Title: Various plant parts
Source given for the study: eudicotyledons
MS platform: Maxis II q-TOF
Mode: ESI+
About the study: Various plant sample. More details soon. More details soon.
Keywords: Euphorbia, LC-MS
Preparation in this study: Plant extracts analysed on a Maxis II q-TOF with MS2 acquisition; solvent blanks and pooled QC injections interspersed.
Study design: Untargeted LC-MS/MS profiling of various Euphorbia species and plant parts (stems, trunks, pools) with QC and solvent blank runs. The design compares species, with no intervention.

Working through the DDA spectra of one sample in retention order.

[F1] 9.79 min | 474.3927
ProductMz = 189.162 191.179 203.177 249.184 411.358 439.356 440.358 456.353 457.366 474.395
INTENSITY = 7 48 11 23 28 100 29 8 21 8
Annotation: Ion C30H52NO3+, likely [M+NH4]+ of C30H48O3; structure open. (p = 0.95).
Assigned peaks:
  191.179 = C14H23+
  249.184 = C16H25O2+
  411.358 = C29H47O+ loss of CH5NO2
  439.356 = C30H47O2+ loss of H2O + NH3
  457.366 = C30H49O3+ loss of NH3
  474.395 = C30H52NO3+ precursor

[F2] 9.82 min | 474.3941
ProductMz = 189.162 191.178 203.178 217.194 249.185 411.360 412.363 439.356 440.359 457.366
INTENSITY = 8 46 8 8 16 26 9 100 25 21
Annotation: Ion C30H52NO3+, likely [M+NH4]+ of C30H48O3; structure open. (p = 0.94).
Assigned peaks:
  191.178 = C14H23+
  203.178 = C15H23+
  217.194 = C16H25+
  249.185 = C16H25O2+
  411.360 = C29H47O+ loss of CH5NO2
  439.356 = C30H47O2+ loss of H2O + NH3
  457.366 = C30H49O3+ loss of NH3

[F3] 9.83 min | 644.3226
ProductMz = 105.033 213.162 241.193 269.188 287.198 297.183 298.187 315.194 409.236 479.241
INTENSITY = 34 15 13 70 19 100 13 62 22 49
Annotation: Level 3: related to the [M+NH4]+ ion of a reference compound, CC(=O)OC12CC(C)C(OC(=O)c3ccccc3)C1C=C(C)C(OC(=O)c1ccccc1)CC(=O)C(C)(C)C=CC(C)C2=O, with +C2H2 (+26.0157 Da). 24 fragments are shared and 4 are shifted. Ion C38H46NO8+, neutral C38H42O8. The scaffold is a hypothesis.
Assigned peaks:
  105.033 = C7H5O+
  213.162 = C16H21+
  241.193 = C18H25+
  269.188 = C19H25O+
  287.198 = C19H27O2+
  297.183 = C20H25O2+
  315.194 = C20H27O3+
  409.236 = C26H33O4+
  479.241 = C29H35O6+ loss of C9H11NO2

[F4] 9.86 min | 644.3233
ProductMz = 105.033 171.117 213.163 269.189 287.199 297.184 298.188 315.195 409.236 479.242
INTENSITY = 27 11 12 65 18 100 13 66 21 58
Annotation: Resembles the [M+NH4]+ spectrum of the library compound (CC(=O)OC12CC(C)C(OC(=O)c3ccccc3)C1C=C(C)C(OC(=O)c1ccccc1)CC(=O)C(C)(C)C=CC(C)C2=O, m/z 618.3061); the precursor differs by +C2H2. 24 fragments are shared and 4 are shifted. That gives C38H42O8 ([M+NH4]+). Treat the relationship as a lead only.
Assigned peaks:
  105.033 = C7H5O+
  171.117 = C13H15+
  213.163 = C16H21+
  269.189 = C19H25O+
  287.199 = C19H27O2+
  297.184 = C20H25O2+
  315.195 = C20H27O3+
  409.236 = C26H33O4+
  479.242 = C29H35O6+ loss of C9H11NO2

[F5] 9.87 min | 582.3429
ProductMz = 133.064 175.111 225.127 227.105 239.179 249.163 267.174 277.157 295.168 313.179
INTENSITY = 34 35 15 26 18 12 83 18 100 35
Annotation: Ion C34H48NO7+, likely [M+NH4]+ of C34H44O7; structure open. (p = 0.96).
Assigned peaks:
  133.064 = C9H9O+
  175.111 = C12H15O+
  225.127 = C16H17O+
  227.105 = C15H15O2+
  239.179 = C18H23+
  249.163 = C19H21+
  267.174 = C19H23O+
  277.157 = C20H21O+
  295.168 = C20H23O2+
  313.179 = C20H25O3+

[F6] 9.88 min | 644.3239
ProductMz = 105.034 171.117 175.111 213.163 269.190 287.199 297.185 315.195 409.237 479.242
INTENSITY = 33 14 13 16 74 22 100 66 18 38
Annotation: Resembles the [M+NH4]+ spectrum of a known compound (CC(=O)OC12CC(C)C(OC(=O)c3ccccc3)C1C=C(C)C(OC(=O)c1ccccc1)CC(=O)C(C)(C)C=CC(C)C2=O, m/z 618.3061); the precursor differs by +C2H2. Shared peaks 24, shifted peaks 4. Formula C38H42O8, [M+NH4]+. The link is tentative.
Assigned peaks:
  105.034 = C7H5O+
  171.117 = C13H15+
  175.111 = C12H15O+
  213.163 = C16H21+
  269.190 = C19H25O+
  287.199 = C19H27O2+
  297.185 = C20H25O2+
  315.195 = C20H27O3+
  409.237 = C26H33O4+
  479.242 = C29H35O6+ loss of C9H11NO2

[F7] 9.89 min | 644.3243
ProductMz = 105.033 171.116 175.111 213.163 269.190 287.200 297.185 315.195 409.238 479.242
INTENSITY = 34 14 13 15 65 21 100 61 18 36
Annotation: Level 3: related to the [M+NH4]+ ion of a known compound, CC(=O)OC12CC(C)C(OC(=O)c3ccccc3)C1C=C(C)C(OC(=O)c1ccccc1)CC(=O)C(C)(C)C=CC(C)C2=O, with +C2H2 (+26.0157 Da). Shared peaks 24, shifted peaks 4. Ion C38H46NO8+, neutral C38H42O8. The link is tentative.
Assigned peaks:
  105.033 = C7H5O+
  171.116 = C13H15+
  175.111 = C12H15O+
  213.163 = C16H21+
  269.190 = C19H25O+
  287.200 = C19H27O2+
  297.185 = C20H25O2+
  315.195 = C20H27O3+
  409.238 = C26H33O4+
  479.242 = C29H35O6+ loss of C9H11NO2

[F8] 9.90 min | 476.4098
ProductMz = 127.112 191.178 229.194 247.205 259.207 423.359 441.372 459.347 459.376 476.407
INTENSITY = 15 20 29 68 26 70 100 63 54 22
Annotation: Ion C30H54NO3+, likely [M+NH4]+ of C30H50O3; structure open. (p = 0.97).
Assigned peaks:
  127.112 = C8H15O+
  191.178 = C14H23+
  229.194 = C17H25+
  247.205 = C17H27O+
  423.359 = C30H47O+ loss of 2 H2O + NH3
  441.372 = C30H49O2+ loss of H2O + NH3
  476.407 = C30H54NO3+ precursor

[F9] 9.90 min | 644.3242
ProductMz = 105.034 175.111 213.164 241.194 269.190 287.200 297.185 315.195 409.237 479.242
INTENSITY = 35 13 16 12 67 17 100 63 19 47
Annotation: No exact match. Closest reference: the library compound, CC(=O)OC12CC(C)C(OC(=O)c3ccccc3)C1C=C(C)C(OC(=O)c1ccccc1)CC(=O)C(C)(C)C=CC(C)C2=O ([M+NH4]+ 618.3061), shifted by +26.0157 (+C2H2). 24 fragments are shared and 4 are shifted. Ion C38H46NO8+, neutral C38H42O8. The link is tentative.
Assigned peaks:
  105.034 = C7H5O+
  175.111 = C12H15O+
  241.194 = C18H25+
  269.190 = C19H25O+
  287.200 = C19H27O2+
  297.185 = C20H25O2+
  315.195 = C20H27O3+
  409.237 = C26H33O4+
  479.242 = C29H35O6+ loss of C9H11NO2

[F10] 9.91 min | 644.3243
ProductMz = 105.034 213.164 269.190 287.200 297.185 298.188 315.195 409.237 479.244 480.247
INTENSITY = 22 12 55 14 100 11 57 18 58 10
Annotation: Tentative composition C38H46NO8+. (p = 0.80).
Assigned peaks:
  105.034 = C7H5O+
  213.164 = C16H21+
  269.190 = C19H25O+
  287.200 = C19H27O2+
  297.185 = C20H25O2+
  315.195 = C20H27O3+
  409.237 = C26H33O4+

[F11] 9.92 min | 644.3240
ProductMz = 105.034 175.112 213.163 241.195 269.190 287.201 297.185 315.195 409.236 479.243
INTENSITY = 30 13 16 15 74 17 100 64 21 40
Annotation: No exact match. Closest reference: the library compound, CC(=O)OC12CC(C)C(OC(=O)c3ccccc3)C1C=C(C)C(OC(=O)c1ccccc1)CC(=O)C(C)(C)C=CC(C)C2=O ([M+NH4]+ 618.3061), shifted by +26.0157 (+C2H2). 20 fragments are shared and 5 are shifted. So [M+NH4]+ of C38H42O8. Treat the relationship as a lead only.
Assigned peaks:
  105.034 = C7H5O+
  175.112 = C12H15O+
  213.163 = C16H21+
  241.195 = C18H25+
  269.190 = C19H25O+
  297.185 = C20H25O2+
  315.195 = C20H27O3+
  409.236 = C26H33O4+
  479.243 = C29H35O6+ loss of C9H11NO2

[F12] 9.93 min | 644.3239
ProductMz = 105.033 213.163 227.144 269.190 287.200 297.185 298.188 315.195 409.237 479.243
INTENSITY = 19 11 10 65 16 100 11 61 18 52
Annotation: Ion C38H46NO8+, likely [M+NH4]+ of C38H42O8; structure open. (p = 0.80).
Assigned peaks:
  105.033 = C7H5O+
  213.163 = C16H21+
  269.190 = C19H25O+
  287.200 = C19H27O2+
  297.185 = C20H25O2+
  315.195 = C20H27O3+
  409.237 = C26H33O4+
  479.243 = C29H35O6+ loss of C9H11NO2

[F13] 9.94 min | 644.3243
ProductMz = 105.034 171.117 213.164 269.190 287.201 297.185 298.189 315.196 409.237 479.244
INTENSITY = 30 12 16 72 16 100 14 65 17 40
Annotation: Tentative composition C38H46NO8+. (p = 0.80).
Assigned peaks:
  105.034 = C7H5O+
  171.117 = C13H15+
  213.164 = C16H21+
  269.190 = C19H25O+
  287.201 = C19H27O2+
  297.185 = C20H25O2+
  315.196 = C20H27O3+
  409.237 = C26H33O4+

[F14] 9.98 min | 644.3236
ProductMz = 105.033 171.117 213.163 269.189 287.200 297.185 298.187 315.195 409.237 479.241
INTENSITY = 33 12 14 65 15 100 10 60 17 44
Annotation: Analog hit: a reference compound | CC(=O)OC12CC(C)C(OC(=O)c3ccccc3)C1C=C(C)C(OC(=O)c1ccccc1)CC(=O)C(C)(C)C=CC(C)C2=O | [M+NH4]+ | delta +26.0157 | +C2H2. (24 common, 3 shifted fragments) Formula C38H42O8, [M+NH4]+. The scaffold is a hypothesis.
Assigned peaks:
  105.033 = C7H5O+
  171.117 = C13H15+
  213.163 = C16H21+
  269.189 = C19H25O+
  287.200 = C19H27O2+
  297.185 = C20H25O2+
  315.195 = C20H27O3+
  409.237 = C26H33O4+
  479.241 = C29H35O6+ loss of C9H11NO2

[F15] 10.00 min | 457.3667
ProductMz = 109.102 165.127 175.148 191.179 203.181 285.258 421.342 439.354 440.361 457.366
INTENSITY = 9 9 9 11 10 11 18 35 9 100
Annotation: Ion C30H49O3+, likely [M+H]+ of C30H48O3; structure open. (p = 0.85).
Assigned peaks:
  165.127 = C11H17O+
  175.148 = C13H19+
  191.179 = C14H23+
  285.258 = C21H33+ loss of C9H16O3
  421.342 = C30H45O+ loss of 2 H2O
  439.354 = C30H47O2+ loss of H2O
  440.361 = C30H48O2+•
  457.366 = C30H49O3+ precursor

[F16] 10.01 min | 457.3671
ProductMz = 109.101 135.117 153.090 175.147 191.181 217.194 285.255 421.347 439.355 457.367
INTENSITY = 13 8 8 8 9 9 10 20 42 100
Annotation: Ion C30H49O3+, likely [M+H]+ of C30H48O3; structure open. (p = 0.86).
Assigned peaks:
  109.101 = C8H13+
  135.117 = C10H15+
  153.090 = C9H13O2+
  175.147 = C13H19+
  217.194 = C16H25+
  285.255 = C21H33+ loss of C9H16O3
  421.347 = C30H45O+ loss of 2 H2O
  439.355 = C30H47O2+ loss of H2O
  457.367 = C30H49O3+ precursor

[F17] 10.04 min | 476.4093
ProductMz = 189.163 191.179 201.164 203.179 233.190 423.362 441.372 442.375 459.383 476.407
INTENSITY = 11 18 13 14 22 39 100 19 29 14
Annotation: The ion is C30H54NO3+. (p = 1.00).
Assigned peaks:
  189.163 = C14H21+
  191.179 = C14H23+
  201.164 = C15H21+
  203.179 = C15H23+
  233.190 = C16H25O+
  423.362 = C30H47O+ loss of 2 H2O + NH3
  441.372 = C30H49O2+ loss of H2O + NH3
  459.383 = C30H51O3+ loss of NH3
  476.407 = C30H54NO3+ precursor

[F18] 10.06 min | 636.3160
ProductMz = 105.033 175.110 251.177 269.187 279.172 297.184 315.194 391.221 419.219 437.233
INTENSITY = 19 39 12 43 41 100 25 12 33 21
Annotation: Ion C36H46NO9+, likely [M+NH4]+ of C36H42O9; structure open. (p = 0.99).
Assigned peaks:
  105.033 = C7H5O+
  251.177 = C19H23+
  279.172 = C20H23O+
  297.184 = C20H25O2+
  315.194 = C20H27O3+
  419.219 = C27H31O4+
  437.233 = C27H33O5+ loss of C9H13NO4

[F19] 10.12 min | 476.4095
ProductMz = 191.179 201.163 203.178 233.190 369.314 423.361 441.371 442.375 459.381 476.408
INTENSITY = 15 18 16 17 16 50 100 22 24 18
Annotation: The ion is C30H54NO3+. (p = 1.00).
Assigned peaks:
  191.179 = C14H23+
  201.163 = C15H21+
  203.178 = C15H23+
  233.190 = C16H25O+
  423.361 = C30H47O+ loss of 2 H2O + NH3
  441.371 = C30H49O2+ loss of H2O + NH3
  459.381 = C30H51O3+ loss of NH3
  476.408 = C30H54NO3+ precursor

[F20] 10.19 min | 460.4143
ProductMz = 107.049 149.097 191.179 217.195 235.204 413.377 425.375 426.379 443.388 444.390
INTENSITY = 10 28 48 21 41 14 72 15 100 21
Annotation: Ion C30H54NO2+, likely [M+NH4]+ of C30H50O2; structure open. (p = 0.93).
Assigned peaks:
  107.049 = C7H7O+
  191.179 = C14H23+
  217.195 = C16H25+
  235.204 = C16H27O+
  413.377 = C29H49O+ loss of CH5NO
  425.375 = C30H49O+ loss of H2O + NH3
  443.388 = C30H51O2+ loss of NH3

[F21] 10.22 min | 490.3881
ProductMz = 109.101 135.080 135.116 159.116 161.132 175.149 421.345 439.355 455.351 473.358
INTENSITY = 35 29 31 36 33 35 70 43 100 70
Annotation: The ion is C30H52NO4+. (p = 1.00).
Assigned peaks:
  109.101 = C8H13+
  135.080 = C9H11O+
  135.116 = C10H15+
  159.116 = C12H15+
  161.132 = C12H17+
  455.351 = C30H47O3+ loss of H2O + NH3
  473.358 = C30H49O4+ loss of NH3

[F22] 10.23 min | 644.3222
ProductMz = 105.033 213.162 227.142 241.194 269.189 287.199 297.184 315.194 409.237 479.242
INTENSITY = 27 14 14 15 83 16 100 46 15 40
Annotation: Level 3: related to the [M+NH4]+ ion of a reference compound, CC(=O)OC12CC(C)C(OC(=O)c3ccccc3)C1C=C(C)C(OC(=O)c1ccccc1)CC(=O)C(C)(C)C=CC(C)C2=O, with +C2H2 (+26.0157 Da). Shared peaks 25, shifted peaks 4. Likely C38H42O8, observed as [M+NH4]+. Treat the relationship as a lead only.
Assigned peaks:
  105.033 = C7H5O+
  213.162 = C16H21+
  227.142 = C16H19O+
  241.194 = C18H25+
  269.189 = C19H25O+
  287.199 = C19H27O2+
  297.184 = C20H25O2+
  315.194 = C20H27O3+
  409.237 = C26H33O4+
  479.242 = C29H35O6+ loss of C9H11NO2

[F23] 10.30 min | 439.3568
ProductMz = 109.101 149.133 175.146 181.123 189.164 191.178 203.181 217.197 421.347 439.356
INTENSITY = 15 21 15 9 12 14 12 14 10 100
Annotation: The ion is C30H47O2+. (p = 1.00).
Assigned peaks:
  109.101 = C8H13+
  149.133 = C11H17+
  175.146 = C13H19+
  189.164 = C14H21+
  191.178 = C14H23+
  421.347 = C30H45O+ loss of H2O
  439.356 = C30H47O2+ precursor

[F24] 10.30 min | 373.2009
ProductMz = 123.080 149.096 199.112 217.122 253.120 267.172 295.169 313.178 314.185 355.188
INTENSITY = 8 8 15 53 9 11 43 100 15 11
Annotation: The ion is C22H29O5+. (p = 1.00).
Assigned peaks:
  123.080 = C8H11O+
  149.096 = C10H13O+
  199.112 = C14H15O+ loss of C8H14O4
  217.122 = C14H17O2+ loss of C8H12O3
  253.120 = C17H17O2+ loss of C5H12O3
  267.172 = C19H23O+ loss of C3H6O4
  295.169 = C20H23O2+ loss of C2H6O3
  313.178 = C20H25O3+ loss of C2H4O2
  314.185 = C20H26O3+•
  355.188 = C22H27O4+ loss of H2O

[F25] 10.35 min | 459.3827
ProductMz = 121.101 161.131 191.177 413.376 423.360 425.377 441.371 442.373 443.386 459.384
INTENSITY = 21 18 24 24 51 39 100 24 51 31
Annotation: The ion is C30H51O3+. (p = 1.00).
Assigned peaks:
  161.131 = C12H17+
  413.376 = C29H49O+ loss of CH2O2
  423.360 = C30H47O+ loss of 2 H2O
  441.371 = C30H49O2+ loss of H2O
  459.384 = C30H51O3+ precursor

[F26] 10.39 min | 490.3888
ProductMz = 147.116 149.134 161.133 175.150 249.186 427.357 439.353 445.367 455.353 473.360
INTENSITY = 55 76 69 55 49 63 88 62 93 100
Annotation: Ion C30H52NO4+, likely [M+NH4]+ of C30H48O4; structure open. (p = 0.97).
Assigned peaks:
  147.116 = C11H15+
  427.357 = C29H47O2+ loss of CH5NO2
  445.367 = C29H49O3+ loss of CH3NO
  455.353 = C30H47O3+ loss of H2O + NH3
  473.360 = C30H49O4+ loss of NH3

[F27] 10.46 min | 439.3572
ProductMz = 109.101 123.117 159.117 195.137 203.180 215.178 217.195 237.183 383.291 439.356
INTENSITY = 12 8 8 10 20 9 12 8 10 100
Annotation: The ion is C30H47O2+. (p = 1.00).
Assigned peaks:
  109.101 = C8H13+
  123.117 = C9H15+
  159.117 = C12H15+
  195.137 = C12H19O2+
  203.180 = C15H23+
  215.178 = C16H23+
  217.195 = C16H25+
  237.183 = C15H25O2+
  383.291 = C26H39O2+ loss of C4H8
  439.356 = C30H47O2+ precursor

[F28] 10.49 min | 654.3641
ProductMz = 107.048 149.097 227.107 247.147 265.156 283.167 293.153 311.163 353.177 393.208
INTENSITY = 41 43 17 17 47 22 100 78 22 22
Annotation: The ion is C37H52NO9+. (p = 1.00).
Assigned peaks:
  107.048 = C7H7O+
  227.107 = C15H15O2+
  247.147 = C19H19+
  265.156 = C19H21O+
  283.167 = C19H23O2+
  293.153 = C20H21O2+
  311.163 = C20H23O3+
  353.177 = C25H23NO+•

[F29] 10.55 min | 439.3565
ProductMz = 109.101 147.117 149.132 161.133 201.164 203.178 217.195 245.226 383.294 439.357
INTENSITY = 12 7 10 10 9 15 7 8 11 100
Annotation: The ion is C30H47O2+. (p = 1.00).
Assigned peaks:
  109.101 = C8H13+
  147.117 = C11H15+
  149.132 = C11H17+
  161.133 = C12H17+
  201.164 = C15H21+
  203.178 = C15H23+
  217.195 = C16H25+
  245.226 = C18H29+ loss of C12H18O2
  383.294 = C26H39O2+ loss of C4H8
  439.357 = C30H47O2+ precursor

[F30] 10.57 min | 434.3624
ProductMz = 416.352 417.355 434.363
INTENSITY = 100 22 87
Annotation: The ion is C27H48NO3+. (p = 0.97).
Assigned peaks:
  416.352 = C27H46NO2+ loss of H2O
  434.363 = C27H48NO3+ precursor

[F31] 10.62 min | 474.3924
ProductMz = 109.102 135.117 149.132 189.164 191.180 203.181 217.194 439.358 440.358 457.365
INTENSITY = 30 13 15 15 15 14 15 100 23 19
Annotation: Ion C30H52NO3+, likely [M+NH4]+ of C30H48O3; structure open. (p = 0.93).
Assigned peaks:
  135.117 = C10H15+
  149.132 = C11H17+
  189.164 = C14H21+
  217.194 = C16H25+
  439.358 = C30H47O2+ loss of H2O + NH3
  457.365 = C30H49O3+ loss of NH3

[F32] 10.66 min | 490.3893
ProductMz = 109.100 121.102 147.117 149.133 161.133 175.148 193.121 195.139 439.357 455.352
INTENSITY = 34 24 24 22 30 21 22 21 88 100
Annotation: Ion C30H52NO4+, likely [M+NH4]+ of C30H48O4; structure open. (p = 0.99).
Assigned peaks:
  109.100 = C8H13+
  147.117 = C11H15+
  161.133 = C12H17+
  175.148 = C13H19+
  193.121 = C12H17O2+
  455.352 = C30H47O3+ loss of H2O + NH3

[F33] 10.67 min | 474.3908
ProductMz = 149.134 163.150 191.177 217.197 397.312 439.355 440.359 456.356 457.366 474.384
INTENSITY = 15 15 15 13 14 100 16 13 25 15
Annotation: Ion C30H52NO3+, likely [M+NH4]+ of C30H48O3; structure open. (p = 0.94).
Assigned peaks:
  439.355 = C30H47O2+ loss of H2O + NH3
  456.356 = C30H48O3+•
  457.366 = C30H49O3+ loss of NH3

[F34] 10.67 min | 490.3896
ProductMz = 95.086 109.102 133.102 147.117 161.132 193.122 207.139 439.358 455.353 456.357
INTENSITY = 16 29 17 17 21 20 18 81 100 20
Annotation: Ion C30H52NO4+, likely [M+NH4]+ of C30H48O4; structure open. (p = 0.98).
Assigned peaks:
  95.086 = C7H11+
  109.102 = C8H13+
  147.117 = C11H15+
  161.132 = C12H17+
  193.122 = C12H17O2+
  207.139 = C13H19O2+
  455.353 = C30H47O3+ loss of H2O + NH3

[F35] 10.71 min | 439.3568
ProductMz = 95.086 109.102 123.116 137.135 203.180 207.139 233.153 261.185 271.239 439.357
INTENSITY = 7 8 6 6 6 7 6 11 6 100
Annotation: The ion is C30H47O2+. (p = 1.00).
Assigned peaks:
  95.086 = C7H11+
  123.116 = C9H15+
  233.153 = C15H21O2+
  261.185 = C17H25O2+ loss of C13H22
  271.239 = C20H31+ loss of C10H16O2
  439.357 = C30H47O2+ precursor

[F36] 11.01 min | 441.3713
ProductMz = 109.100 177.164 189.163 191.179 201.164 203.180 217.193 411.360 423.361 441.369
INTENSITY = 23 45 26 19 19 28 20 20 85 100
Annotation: The ion is C30H49O2+. (p = 1.00).
Assigned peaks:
  177.164 = C13H21+
  189.163 = C14H21+
  191.179 = C14H23+
  201.164 = C15H21+
  203.180 = C15H23+
  217.193 = C16H25+
  411.360 = C29H47O+ loss of CH2O
  423.361 = C30H47O+ loss of H2O
  441.369 = C30H49O2+ precursor

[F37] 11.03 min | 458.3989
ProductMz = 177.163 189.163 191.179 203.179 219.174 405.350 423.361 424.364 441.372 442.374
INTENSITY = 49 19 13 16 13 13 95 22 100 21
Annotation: The ion is C30H52NO2+. (p = 1.00).
Assigned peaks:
  177.163 = C13H21+
  189.163 = C14H21+
  191.179 = C14H23+
  203.179 = C15H23+
  219.174 = C15H23O+
  405.350 = C30H45+ loss of 2 H2O + NH3
  423.361 = C30H47O+ loss of H2O + NH3
  441.372 = C30H49O2+ loss of NH3

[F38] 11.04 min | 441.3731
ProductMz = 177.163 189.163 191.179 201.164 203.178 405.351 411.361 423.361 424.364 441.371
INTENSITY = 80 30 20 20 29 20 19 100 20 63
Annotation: The ion is C30H49O2+. (p = 1.00).
Assigned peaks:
  177.163 = C13H21+
  189.163 = C14H21+
  191.179 = C14H23+
  201.164 = C15H21+
  203.178 = C15H23+
  405.351 = C30H45+ loss of 2 H2O
  411.361 = C29H47O+ loss of CH2O
  423.361 = C30H47O+ loss of H2O
  441.371 = C30H49O2+ precursor
